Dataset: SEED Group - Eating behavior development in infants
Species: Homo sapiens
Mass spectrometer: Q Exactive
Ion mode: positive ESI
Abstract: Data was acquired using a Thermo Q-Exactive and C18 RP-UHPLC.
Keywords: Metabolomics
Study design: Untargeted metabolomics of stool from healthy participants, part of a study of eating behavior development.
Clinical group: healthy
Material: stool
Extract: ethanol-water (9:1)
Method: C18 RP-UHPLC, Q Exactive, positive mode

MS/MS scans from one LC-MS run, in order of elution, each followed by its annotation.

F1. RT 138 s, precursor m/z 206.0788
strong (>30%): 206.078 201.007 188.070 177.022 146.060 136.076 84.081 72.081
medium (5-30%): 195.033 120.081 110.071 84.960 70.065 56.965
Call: Composition C9H13NNaO3+; not identified further. This ion alone may not settle the call.
Peak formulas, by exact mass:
  m/z 206.078 C9H13NNaO3+ (precursor)
  m/z 146.060 C9H8NO+
  m/z 136.076 C8H10NO+
  m/z 120.081 C8H10N+
  m/z 84.081 C5H10N+
  m/z 72.081 C4H10N+
  m/z 70.065 C4H8N+

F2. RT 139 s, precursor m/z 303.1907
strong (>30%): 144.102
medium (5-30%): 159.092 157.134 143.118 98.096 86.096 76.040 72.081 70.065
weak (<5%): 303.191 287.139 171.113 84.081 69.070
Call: Likely formula C14H26N2O5 ([M+H]+, ion C14H27N2O5+). Likely class: Carboxylic acids and derivatives.
Peak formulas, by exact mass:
  m/z 303.191 C14H27N2O5+ (precursor)
  m/z 159.092 C10H11N2+
  m/z 157.134 C8H17N2O+
  m/z 144.102 C7H14NO2+
  m/z 143.118 C7H15N2O+
  m/z 98.096 C6H12N+
  m/z 86.096 C5H12N+
  m/z 76.040 C2H6NO2+
  m/z 72.081 C4H10N+
  m/z 70.065 C4H8N+
  m/z 69.070 C5H9+

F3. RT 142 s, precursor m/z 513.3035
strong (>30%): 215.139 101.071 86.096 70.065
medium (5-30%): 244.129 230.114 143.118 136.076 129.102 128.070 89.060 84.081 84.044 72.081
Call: Likely formula C23H40N6O7 ([M+H]+, ion C23H41N6O7+).
Peak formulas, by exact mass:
  m/z 244.129 C10H18N3O4+
  m/z 230.114 C9H16N3O4+
  m/z 215.139 C10H19N2O3+
  m/z 143.118 C7H15N2O+
  m/z 136.076 C8H10NO+
  m/z 129.102 C6H13N2O+
  m/z 128.070 C6H10NO2+
  m/z 101.071 C4H9N2O+
  m/z 89.060 C4H9O2+
  m/z 86.096 C5H12N+
  m/z 84.081 C5H10N+
  m/z 84.044 C4H6NO+
  m/z 72.081 C4H10N+
  m/z 70.065 C4H8N+
